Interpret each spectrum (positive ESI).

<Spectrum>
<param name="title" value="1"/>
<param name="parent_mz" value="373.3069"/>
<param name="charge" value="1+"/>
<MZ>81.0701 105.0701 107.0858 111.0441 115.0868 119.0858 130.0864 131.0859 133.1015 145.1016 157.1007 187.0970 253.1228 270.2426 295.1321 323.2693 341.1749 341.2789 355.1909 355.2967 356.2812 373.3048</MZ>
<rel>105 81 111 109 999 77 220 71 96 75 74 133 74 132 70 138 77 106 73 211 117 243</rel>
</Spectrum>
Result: Likely formula C20H40N2O4 ([M+H]+, ion C20H41N2O4+). (p = 0.92). It comes off at 8.9 min.
Assigned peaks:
m/z 81.0701 C6H9+
m/z 105.0701 C8H9+
m/z 107.0858 C8H11+
m/z 111.0441 C6H7O2+
m/z 115.0868 C5H11N2O+
m/z 119.0858 C9H11+
m/z 130.0864 C6H12NO2+
m/z 131.0859 C10H11+
m/z 133.1015 C10H13+
m/z 145.1016 C11H13+
m/z 157.1007 C12H13+
m/z 187.0970 C9H15O4+ loss of C11H26N2
m/z 270.2426 C16H32NO2+ loss of C4H9NO2
m/z 323.2693 C19H35N2O2+ loss of CH6O2
m/z 355.2967 C20H39N2O3+ loss of H2O
m/z 356.2812 C20H38NO4+ loss of NH3
m/z 373.3048 precursor

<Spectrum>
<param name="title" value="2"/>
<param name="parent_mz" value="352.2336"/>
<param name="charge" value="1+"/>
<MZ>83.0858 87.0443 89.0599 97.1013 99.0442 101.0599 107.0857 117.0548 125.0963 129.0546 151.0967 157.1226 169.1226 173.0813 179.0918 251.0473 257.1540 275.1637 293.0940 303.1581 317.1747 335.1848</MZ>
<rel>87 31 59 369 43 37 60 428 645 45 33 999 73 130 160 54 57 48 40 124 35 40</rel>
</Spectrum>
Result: Likely formula C16H30O7 ([M+NH4]+, ion C16H34NO7+). (p = 0.96). It comes off at 8.9 min.
Assigned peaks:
m/z 83.0858 C6H11+
m/z 89.0599 C4H9O2+
m/z 97.1013 C7H13+
m/z 99.0442 C5H7O2+
m/z 107.0857 C8H11+
m/z 117.0548 C5H9O3+
m/z 125.0963 C8H13O+
m/z 129.0546 C6H9O3+
m/z 157.1226 C9H17O2+ loss of C7H17NO5
m/z 169.1226 C10H17O2+ loss of C6H17NO5
m/z 173.0813 C8H13O4+ loss of C8H21NO3
m/z 179.0918 C7H15O5+ loss of C9H19NO2

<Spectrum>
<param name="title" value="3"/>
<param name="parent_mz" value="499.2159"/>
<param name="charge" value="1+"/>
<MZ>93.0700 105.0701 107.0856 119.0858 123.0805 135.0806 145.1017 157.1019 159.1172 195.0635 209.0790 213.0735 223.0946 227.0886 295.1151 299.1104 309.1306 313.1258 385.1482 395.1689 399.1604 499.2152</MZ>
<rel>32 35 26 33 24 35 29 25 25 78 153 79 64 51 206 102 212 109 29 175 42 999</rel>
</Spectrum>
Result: Likely formula C22H36O11 ([M+Na]+, ion C22H36NaO11+). (p = 0.94). It comes off at 9.1 min.
Assigned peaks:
m/z 93.0700 C7H9+
m/z 105.0701 C8H9+
m/z 107.0856 C8H11+
m/z 119.0858 C9H11+
m/z 123.0805 C8H11O+
m/z 135.0806 C9H11O+
m/z 145.1017 C11H13+
m/z 157.1019 C12H13+
m/z 159.1172 C12H15+
m/z 195.0635 C8H12NaO4+
m/z 209.0790 C9H14NaO4+
m/z 213.0735 C8H14NaO5+
m/z 223.0946 C10H16NaO4+
m/z 227.0886 C9H16NaO5+
m/z 295.1151 C13H20NaO6+
m/z 299.1104 C12H20NaO7+
m/z 309.1306 C14H22NaO6+ loss of C8H14O5
m/z 313.1258 C13H22NaO7+ loss of C9H14O4
m/z 385.1482 C16H26NaO9+ loss of C6H10O2
m/z 395.1689 C18H28NaO8+ loss of C4H8O3
m/z 499.2152 precursor

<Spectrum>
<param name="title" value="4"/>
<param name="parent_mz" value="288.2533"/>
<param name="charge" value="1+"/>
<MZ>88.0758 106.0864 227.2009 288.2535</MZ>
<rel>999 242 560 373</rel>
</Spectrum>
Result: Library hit: Lauryl diethanolamide; C16H33NO3; [M+H]+; CCCCCCCCCCCC(=O)N(CCO)CCO. Chain isomers are possible. Belongs to Lipids and lipid-like molecules > Fatty Acyls. It comes off at 9.1 min.
Assigned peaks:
m/z 88.0758 C4H10NO+
m/z 106.0864 C4H12NO2+ loss of C12H22O
m/z 227.2009 C14H27O2+ loss of C2H7NO
m/z 288.2535 precursor

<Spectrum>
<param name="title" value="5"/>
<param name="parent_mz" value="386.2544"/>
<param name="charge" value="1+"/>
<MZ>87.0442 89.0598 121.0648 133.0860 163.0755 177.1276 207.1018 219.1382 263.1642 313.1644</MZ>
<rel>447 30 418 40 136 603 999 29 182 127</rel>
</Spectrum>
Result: The ion is C20H36NO6+. Likely class: Benzene and substituted derivatives. (p = 1.00). It comes off at 8.8 min.
Assigned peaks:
m/z 87.0442 C4H7O2+
m/z 121.0648 C8H9O+
m/z 163.0755 C10H11O2+
m/z 177.1276 C12H17O+
m/z 207.1018 C12H15O3+ loss of C8H21NO3
m/z 313.1644 C16H25O6+ loss of C4H11N

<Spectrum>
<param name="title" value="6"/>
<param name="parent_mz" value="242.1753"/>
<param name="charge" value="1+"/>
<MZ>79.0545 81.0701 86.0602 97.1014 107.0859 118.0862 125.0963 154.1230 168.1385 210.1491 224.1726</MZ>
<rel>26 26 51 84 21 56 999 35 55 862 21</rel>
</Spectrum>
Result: Likely formula C13H23NO3 ([M+H]+, ion C13H24NO3+). (p = 0.93). It comes off at 8.7 min.
Assigned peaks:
m/z 86.0602 C4H8NO+ loss of C9H16O2
m/z 97.1014 C7H13+ loss of C6H11NO3
m/z 118.0862 C5H12NO2+ loss of C8H12O
m/z 125.0963 C8H13O+ loss of C5H11NO2
m/z 168.1385 C10H18NO+ loss of C3H6O2
m/z 210.1491 C12H20NO2+ loss of CH4O

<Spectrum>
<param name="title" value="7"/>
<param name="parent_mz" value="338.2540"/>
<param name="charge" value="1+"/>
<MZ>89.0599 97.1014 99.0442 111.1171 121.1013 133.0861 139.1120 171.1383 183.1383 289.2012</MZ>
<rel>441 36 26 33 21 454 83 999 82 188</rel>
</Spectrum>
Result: Likely formula C16H32O6 ([M+NH4]+, ion C16H36NO6+). Likely class: Fatty Acyls. (p = 0.99). It comes off at 8.8 min.
Assigned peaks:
m/z 89.0599 C4H9O2+
m/z 133.0861 C6H13O3+
m/z 139.1120 C9H15O+ loss of C7H21NO5
m/z 171.1383 C10H19O2+ loss of C6H17NO4
m/z 183.1383 C11H19O2+ loss of C5H17NO4
m/z 289.2012 C15H29O5+ loss of CH7NO

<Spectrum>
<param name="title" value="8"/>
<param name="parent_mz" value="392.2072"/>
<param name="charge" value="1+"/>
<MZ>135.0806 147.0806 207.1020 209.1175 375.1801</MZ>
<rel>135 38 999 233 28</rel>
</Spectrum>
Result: Likely formula C21H26O6 ([M+NH4]+, ion C21H30NO6+). Likely class: Benzene and substituted derivatives. (p = 0.99). It comes off at 8.7 min.
Assigned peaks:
m/z 135.0806 C9H11O+
m/z 207.1020 C12H15O3+ loss of C9H15NO3
m/z 209.1175 C12H17O3+ loss of C9H13NO3

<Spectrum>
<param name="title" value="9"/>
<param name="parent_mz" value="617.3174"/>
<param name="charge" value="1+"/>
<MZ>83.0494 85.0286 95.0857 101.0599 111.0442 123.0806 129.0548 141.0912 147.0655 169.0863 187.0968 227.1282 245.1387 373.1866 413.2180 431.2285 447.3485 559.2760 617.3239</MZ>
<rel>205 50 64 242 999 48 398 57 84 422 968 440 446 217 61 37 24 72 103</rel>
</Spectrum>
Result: The ion is C30H49O13+. (p = 0.97). It comes off at 9.0 min.
Assigned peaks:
m/z 83.0494 C5H7O+
m/z 85.0286 C4H5O2+
m/z 95.0857 C7H11+
m/z 101.0599 C5H9O2+
m/z 111.0442 C6H7O2+
m/z 123.0806 C8H11O+
m/z 129.0548 C6H9O3+
m/z 141.0912 C8H13O2+
m/z 147.0655 C6H11O4+
m/z 169.0863 C9H13O3+
m/z 187.0968 C9H15O4+
m/z 227.1282 C12H19O4+
m/z 245.1387 C12H21O5+
m/z 373.1866 C18H29O8+
m/z 413.2180 C21H33O8+
m/z 559.2760 C27H43O12+ loss of C3H6O
m/z 617.3239 precursor

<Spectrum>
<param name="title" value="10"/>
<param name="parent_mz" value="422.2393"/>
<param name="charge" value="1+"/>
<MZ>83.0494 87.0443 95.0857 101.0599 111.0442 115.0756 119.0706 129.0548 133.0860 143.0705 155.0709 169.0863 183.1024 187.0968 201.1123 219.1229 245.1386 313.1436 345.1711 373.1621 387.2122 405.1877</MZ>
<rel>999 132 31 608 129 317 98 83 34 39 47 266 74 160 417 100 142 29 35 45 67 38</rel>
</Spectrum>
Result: Likely formula C19H32O9 ([M+NH4]+, ion C19H36NO9+). (p = 0.93). It comes off at 8.9 min.
Assigned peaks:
m/z 83.0494 C5H7O+
m/z 87.0443 C4H7O2+
m/z 101.0599 C5H9O2+
m/z 111.0442 C6H7O2+
m/z 115.0756 C6H11O2+
m/z 119.0706 C5H11O3+
m/z 129.0548 C6H9O3+
m/z 155.0709 C8H11O3+
m/z 169.0863 C9H13O3+
m/z 183.1024 C10H15O3+
m/z 187.0968 C9H15O4+
m/z 201.1123 C10H17O4+
m/z 219.1229 C10H19O5+
m/z 245.1386 C12H21O5+ loss of C7H15NO4

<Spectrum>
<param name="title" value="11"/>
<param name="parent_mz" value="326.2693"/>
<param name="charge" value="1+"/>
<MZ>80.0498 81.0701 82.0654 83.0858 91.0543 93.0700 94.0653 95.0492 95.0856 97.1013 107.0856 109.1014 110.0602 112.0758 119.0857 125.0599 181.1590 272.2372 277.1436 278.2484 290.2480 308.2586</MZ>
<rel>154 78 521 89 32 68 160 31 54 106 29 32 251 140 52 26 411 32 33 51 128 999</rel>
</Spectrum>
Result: The ion is C19H36NO3+. (p = 0.99). It comes off at 8.8 min.
Assigned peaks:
m/z 80.0498 C5H6N+
m/z 81.0701 C6H9+
m/z 82.0654 C5H8N+
m/z 83.0858 C6H11+
m/z 93.0700 C7H9+
m/z 94.0653 C6H8N+
m/z 95.0856 C7H11+
m/z 97.1013 C7H13+
m/z 110.0602 C6H8NO+
m/z 112.0758 C6H10NO+
m/z 119.0857 C9H11+
m/z 181.1590 C12H21O+ loss of C7H15NO2
m/z 278.2484 C18H32NO+ loss of CH4O2
m/z 290.2480 C19H32NO+ loss of 2 H2O
m/z 308.2586 C19H34NO2+ loss of H2O

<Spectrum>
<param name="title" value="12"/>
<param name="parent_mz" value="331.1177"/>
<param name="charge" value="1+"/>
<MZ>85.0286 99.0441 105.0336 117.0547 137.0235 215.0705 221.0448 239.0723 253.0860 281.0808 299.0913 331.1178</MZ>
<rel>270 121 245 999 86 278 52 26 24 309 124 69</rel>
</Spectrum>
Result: Likely formula C18H18O6 ([M+H]+, ion C18H19O6+). Likely class: Benzene and substituted derivatives. (p = 0.99). It comes off at 9.1 min.
Assigned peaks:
m/z 85.0286 C4H5O2+
m/z 99.0441 C5H7O2+
m/z 105.0336 C7H5O+
m/z 117.0547 C5H9O3+
m/z 137.0235 C7H5O3+ loss of C11H14O3
m/z 215.0705 C13H11O3+ loss of C5H8O3
m/z 221.0448 C11H9O5+ loss of C7H10O
m/z 281.0808 C17H13O4+ loss of CH6O2
m/z 299.0913 C17H15O5+ loss of CH4O
m/z 331.1178 precursor

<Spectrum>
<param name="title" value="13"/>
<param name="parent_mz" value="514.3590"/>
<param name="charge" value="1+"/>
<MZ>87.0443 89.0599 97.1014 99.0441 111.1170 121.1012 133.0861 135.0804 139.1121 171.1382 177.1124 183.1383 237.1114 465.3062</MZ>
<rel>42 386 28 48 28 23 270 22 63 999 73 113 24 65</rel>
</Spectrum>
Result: Likely formula C24H48O10 ([M+NH4]+, ion C24H52NO10+). Likely class: Fatty Acyls. (p = 0.99). It comes off at 9.0 min.
Assigned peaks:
m/z 87.0443 C4H7O2+
m/z 89.0599 C4H9O2+
m/z 99.0441 C5H7O2+
m/z 133.0861 C6H13O3+
m/z 139.1121 C9H15O+
m/z 171.1382 C10H19O2+
m/z 177.1124 C8H17O4+
m/z 183.1383 C11H19O2+
m/z 465.3062 C23H45O9+ loss of CH7NO

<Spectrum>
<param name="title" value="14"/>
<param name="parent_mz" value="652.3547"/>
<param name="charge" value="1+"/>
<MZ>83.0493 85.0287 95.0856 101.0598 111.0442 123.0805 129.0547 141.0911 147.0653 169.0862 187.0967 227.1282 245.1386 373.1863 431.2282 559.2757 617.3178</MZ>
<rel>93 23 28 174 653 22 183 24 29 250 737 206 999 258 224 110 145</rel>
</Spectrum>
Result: Likely formula C30H50O14 ([M+NH4]+, ion C30H54NO14+). Likely class: Carboxylic acids and derivatives. (p = 0.92). It comes off at 9.0 min.
Assigned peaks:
m/z 83.0493 C5H7O+
m/z 101.0598 C5H9O2+
m/z 111.0442 C6H7O2+
m/z 129.0547 C6H9O3+
m/z 169.0862 C9H13O3+
m/z 187.0967 C9H15O4+
m/z 227.1282 C12H19O4+
m/z 245.1386 C12H21O5+
m/z 373.1863 C18H29O8+
m/z 431.2282 C21H35O9+
m/z 559.2757 C27H43O12+ loss of C3H11NO2
m/z 617.3178 C30H49O13+ loss of H2O + NH3

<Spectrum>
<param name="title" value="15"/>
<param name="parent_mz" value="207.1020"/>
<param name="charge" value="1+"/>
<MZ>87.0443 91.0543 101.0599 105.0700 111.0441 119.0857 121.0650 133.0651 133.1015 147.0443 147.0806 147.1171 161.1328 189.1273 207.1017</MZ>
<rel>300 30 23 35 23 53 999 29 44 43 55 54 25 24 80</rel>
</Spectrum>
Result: The ion is C12H15O3+. (p = 1.00). It comes off at 8.8 min.
Assigned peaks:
m/z 87.0443 C4H7O2+ loss of C8H8O
m/z 119.0857 C9H11+ loss of C3H4O3
m/z 121.0650 C8H9O+ loss of C4H6O2
m/z 133.1015 C10H13+ loss of C2H2O3
m/z 147.0443 C9H7O2+ loss of C3H8O
m/z 147.0806 C10H11O+ loss of C2H4O2
m/z 207.1017 precursor

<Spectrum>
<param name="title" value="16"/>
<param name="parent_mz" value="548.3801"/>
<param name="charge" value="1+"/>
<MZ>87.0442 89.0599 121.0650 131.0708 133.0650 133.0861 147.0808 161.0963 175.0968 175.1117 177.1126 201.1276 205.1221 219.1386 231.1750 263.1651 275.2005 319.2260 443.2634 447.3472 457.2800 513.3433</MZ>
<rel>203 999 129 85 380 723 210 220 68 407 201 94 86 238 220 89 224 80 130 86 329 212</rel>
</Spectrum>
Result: Likely formula C28H50O9 ([M+NH4]+, ion C28H54NO9+). (p = 0.99). It comes off at 8.9 min.
Assigned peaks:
m/z 87.0442 C4H7O2+
m/z 89.0599 C4H9O2+
m/z 121.0650 C8H9O+
m/z 131.0708 C6H11O3+
m/z 133.0650 C9H9O+
m/z 133.0861 C6H13O3+
m/z 147.0808 C10H11O+
m/z 161.0963 C11H13O+
m/z 175.0968 C8H15O4+
m/z 175.1117 C12H15O+
m/z 177.1126 C8H17O4+
m/z 201.1276 C14H17O+
m/z 205.1221 C13H17O2+
m/z 219.1386 C14H19O2+
m/z 231.1750 C16H23O+
m/z 263.1651 C16H23O3+
m/z 275.2005 C18H27O2+
m/z 513.3433 C28H49O8+ loss of H2O + NH3

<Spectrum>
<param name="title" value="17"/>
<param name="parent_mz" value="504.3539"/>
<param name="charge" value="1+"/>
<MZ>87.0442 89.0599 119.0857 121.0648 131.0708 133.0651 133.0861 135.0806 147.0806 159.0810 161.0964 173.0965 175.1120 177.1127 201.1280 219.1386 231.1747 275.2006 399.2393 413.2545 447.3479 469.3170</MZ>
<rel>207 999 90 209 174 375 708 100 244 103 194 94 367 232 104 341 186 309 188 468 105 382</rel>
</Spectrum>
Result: Likely formula C26H46O8 ([M+NH4]+, ion C26H50NO8+). (p = 0.97). It comes off at 8.9 min.
Assigned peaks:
m/z 87.0442 C4H7O2+
m/z 89.0599 C4H9O2+
m/z 119.0857 C9H11+
m/z 121.0648 C8H9O+
m/z 131.0708 C6H11O3+
m/z 133.0651 C9H9O+
m/z 133.0861 C6H13O3+
m/z 135.0806 C9H11O+
m/z 147.0806 C10H11O+
m/z 159.0810 C11H11O+
m/z 161.0964 C11H13O+
m/z 173.0965 C12H13O+
m/z 175.1120 C12H15O+
m/z 177.1127 C8H17O4+
m/z 201.1280 C14H17O+
m/z 219.1386 C14H19O2+
m/z 231.1747 C16H23O+
m/z 275.2006 C18H27O2+
m/z 469.3170 C26H45O7+ loss of H2O + NH3

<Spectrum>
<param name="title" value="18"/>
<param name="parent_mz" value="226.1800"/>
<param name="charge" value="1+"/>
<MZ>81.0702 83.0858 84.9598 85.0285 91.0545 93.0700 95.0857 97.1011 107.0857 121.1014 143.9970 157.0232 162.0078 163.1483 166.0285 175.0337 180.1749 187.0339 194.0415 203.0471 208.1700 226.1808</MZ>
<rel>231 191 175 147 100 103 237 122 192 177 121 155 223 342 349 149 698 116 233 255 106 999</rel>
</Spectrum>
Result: The ion is C13H24NO2+. (p = 0.93). It comes off at 9.1 min.
Assigned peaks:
m/z 81.0702 C6H9+ loss of C7H15NO2
m/z 83.0858 C6H11+ loss of C7H13NO2
m/z 85.0285 C4H5O2+ loss of C9H19N
m/z 91.0545 C7H7+ loss of C6H17NO2
m/z 93.0700 C7H9+ loss of C6H15NO2
m/z 95.0857 C7H11+ loss of C6H13NO2
m/z 97.1011 C7H13+ loss of C6H11NO2
m/z 107.0857 C8H11+ loss of C5H13NO2
m/z 121.1014 C9H13+ loss of C4H11NO2
m/z 163.1483 C12H19+ loss of CH5NO2
m/z 180.1749 C12H22N+ loss of CH2O2
m/z 208.1700 C13H22NO+ loss of H2O
m/z 226.1808 precursor

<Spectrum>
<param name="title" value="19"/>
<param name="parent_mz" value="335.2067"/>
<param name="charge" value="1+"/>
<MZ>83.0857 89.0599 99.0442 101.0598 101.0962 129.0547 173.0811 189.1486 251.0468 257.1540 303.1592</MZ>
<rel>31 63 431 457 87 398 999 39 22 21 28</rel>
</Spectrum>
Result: Likely formula C16H30O7 ([M+H]+, ion C16H31O7+). (p = 0.98). It comes off at 8.7 min.
Assigned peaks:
m/z 89.0599 C4H9O2+
m/z 99.0442 C5H7O2+
m/z 101.0598 C5H9O2+
m/z 101.0962 C6H13O+
m/z 129.0547 C6H9O3+
m/z 173.0811 C8H13O4+ loss of C8H18O3
Ranked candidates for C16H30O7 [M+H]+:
0.15 CCCCOCCOCCOCCOC(=O)CCCC(=O)OC (in silico)
0.85 none of these

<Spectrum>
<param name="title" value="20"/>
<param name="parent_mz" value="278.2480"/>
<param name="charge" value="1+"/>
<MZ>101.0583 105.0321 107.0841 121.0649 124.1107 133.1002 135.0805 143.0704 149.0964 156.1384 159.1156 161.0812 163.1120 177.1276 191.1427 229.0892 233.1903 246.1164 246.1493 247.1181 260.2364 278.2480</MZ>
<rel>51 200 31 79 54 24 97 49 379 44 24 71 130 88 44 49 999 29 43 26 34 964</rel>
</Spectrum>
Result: The ion is C18H32NO+. (p = 0.99). It comes off at 8.8 min.
Assigned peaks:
m/z 121.0649 C8H9O+ loss of C10H23N
m/z 135.0805 C9H11O+ loss of C9H21N
m/z 149.0964 C10H13O+ loss of C8H19N
m/z 156.1384 C9H18NO+ loss of C9H14
m/z 163.1120 C11H15O+ loss of C7H17N
m/z 177.1276 C12H17O+ loss of C6H15N
m/z 191.1427 C13H19O+ loss of C5H13N
m/z 233.1903 C16H25O+ loss of C2H7N
m/z 278.2480 precursor

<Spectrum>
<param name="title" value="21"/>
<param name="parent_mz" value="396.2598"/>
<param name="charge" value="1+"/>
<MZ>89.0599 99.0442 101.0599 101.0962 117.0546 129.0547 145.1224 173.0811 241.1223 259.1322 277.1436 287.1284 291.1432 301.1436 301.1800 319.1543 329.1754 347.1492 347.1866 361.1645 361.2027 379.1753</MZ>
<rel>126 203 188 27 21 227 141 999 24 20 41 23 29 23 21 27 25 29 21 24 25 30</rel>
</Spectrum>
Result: Likely formula C18H34O8 ([M+NH4]+, ion C18H38NO8+). (p = 0.97). It comes off at 8.7 min.
Assigned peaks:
m/z 89.0599 C4H9O2+
m/z 99.0442 C5H7O2+
m/z 101.0599 C5H9O2+
m/z 129.0547 C6H9O3+
m/z 145.1224 C8H17O2+
m/z 173.0811 C8H13O4+
Ranked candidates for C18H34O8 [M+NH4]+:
0.19 CCCCOCCOCCOCCOCCOC(=O)CCCC(=O)OC (in silico)
0.81 none of these

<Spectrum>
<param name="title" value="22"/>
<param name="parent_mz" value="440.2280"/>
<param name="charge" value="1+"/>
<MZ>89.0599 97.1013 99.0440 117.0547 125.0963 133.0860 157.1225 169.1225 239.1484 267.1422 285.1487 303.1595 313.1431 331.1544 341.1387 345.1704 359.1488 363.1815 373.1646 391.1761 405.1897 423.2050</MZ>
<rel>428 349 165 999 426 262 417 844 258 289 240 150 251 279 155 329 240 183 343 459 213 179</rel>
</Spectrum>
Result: Likely formula C22H30O8 ([M+NH4]+, ion C22H34NO8+). (p = 0.99). It comes off at 8.8 min.
Assigned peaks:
m/z 89.0599 C4H9O2+
m/z 97.1013 C7H13+
m/z 99.0440 C5H7O2+
m/z 117.0547 C5H9O3+
m/z 125.0963 C8H13O+
m/z 133.0860 C6H13O3+
m/z 157.1225 C9H17O2+
m/z 169.1225 C10H17O2+
m/z 239.1484 C10H23O6+
m/z 303.1595 C18H23O4+ loss of C4H11NO4
m/z 313.1431 C19H21O4+ loss of C3H13NO4
m/z 331.1544 C19H23O5+ loss of C3H11NO3
m/z 341.1387 C20H21O5+ loss of C2H13NO3
m/z 345.1704 C20H25O5+ loss of C2H9NO3
m/z 359.1488 C20H23O6+ loss of C2H11NO2
m/z 363.1815 C20H27O6+ loss of C2H7NO2
m/z 373.1646 C21H25O6+ loss of CH9NO2
m/z 391.1761 C21H27O7+ loss of CH7NO

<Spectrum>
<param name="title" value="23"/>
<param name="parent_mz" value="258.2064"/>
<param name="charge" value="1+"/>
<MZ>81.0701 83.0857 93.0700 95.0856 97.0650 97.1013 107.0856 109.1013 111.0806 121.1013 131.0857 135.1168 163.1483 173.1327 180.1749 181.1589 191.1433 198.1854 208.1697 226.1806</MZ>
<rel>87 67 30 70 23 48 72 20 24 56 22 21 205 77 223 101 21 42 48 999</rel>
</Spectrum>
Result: The ion is C14H28NO3+. Likely class: Fatty Acyls. (p = 1.00). It comes off at 9.1 min.
Assigned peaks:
m/z 81.0701 C6H9+ loss of C8H19NO3
m/z 83.0857 C6H11+ loss of C8H17NO3
m/z 95.0856 C7H11+ loss of C7H17NO3
m/z 97.1013 C7H13+ loss of C7H15NO3
m/z 107.0856 C8H11+ loss of C6H17NO3
m/z 121.1013 C9H13+ loss of C5H15NO3
m/z 163.1483 C12H19+ loss of C2H9NO3
m/z 173.1327 C13H17+ loss of CH11NO3
m/z 180.1749 C12H22N+ loss of C2H6O3
m/z 181.1589 C12H21O+ loss of C2H7NO2
m/z 198.1854 C12H24NO+ loss of C2H4O2
m/z 208.1697 C13H22NO+ loss of CH6O2
m/z 226.1806 C13H24NO2+ loss of CH4O

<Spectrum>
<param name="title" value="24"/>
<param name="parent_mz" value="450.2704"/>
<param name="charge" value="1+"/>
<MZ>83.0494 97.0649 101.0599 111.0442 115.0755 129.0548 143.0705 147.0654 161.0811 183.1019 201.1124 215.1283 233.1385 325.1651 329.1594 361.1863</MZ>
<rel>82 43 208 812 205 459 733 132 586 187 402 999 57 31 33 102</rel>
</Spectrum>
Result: Likely formula C21H36O9 ([M+NH4]+, ion C21H40NO9+). (p = 0.98). It comes off at 8.8 min.
Assigned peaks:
m/z 83.0494 C5H7O+
m/z 97.0649 C6H9O+
m/z 101.0599 C5H9O2+
m/z 111.0442 C6H7O2+
m/z 115.0755 C6H11O2+
m/z 129.0548 C6H9O3+
m/z 143.0705 C7H11O3+
m/z 147.0654 C6H11O4+
m/z 161.0811 C7H13O4+
m/z 183.1019 C10H15O3+
m/z 201.1124 C10H17O4+
m/z 215.1283 C11H19O4+
m/z 233.1385 C11H21O5+
m/z 361.1863 C17H29O8+ loss of C4H11NO

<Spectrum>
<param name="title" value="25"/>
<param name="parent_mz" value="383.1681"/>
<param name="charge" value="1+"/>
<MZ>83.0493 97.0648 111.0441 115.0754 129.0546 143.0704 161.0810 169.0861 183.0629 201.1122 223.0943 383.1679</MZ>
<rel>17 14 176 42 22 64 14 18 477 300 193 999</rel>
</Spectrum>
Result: Likely formula C17H28O8 ([M+Na]+, ion C17H28NaO8+). (p = 0.99). It comes off at 9.2 min.
Assigned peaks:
m/z 111.0441 C6H7O2+
m/z 115.0754 C6H11O2+
m/z 129.0546 C6H9O3+
m/z 143.0704 C7H11O3+
m/z 183.0629 C7H12NaO4+
m/z 201.1122 C10H17O4+ loss of C7H11NaO4
m/z 223.0943 C10H16NaO4+ loss of C7H12O4
m/z 383.1679 precursor

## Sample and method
Source given for the study: environmental samples
Instrument: Q Exactive
Sample: extract: solid-phase extraction (PPL); setting: coral reef, Moorea; material: reef seawater dissolved organic matter (PPL extract)
Dataset: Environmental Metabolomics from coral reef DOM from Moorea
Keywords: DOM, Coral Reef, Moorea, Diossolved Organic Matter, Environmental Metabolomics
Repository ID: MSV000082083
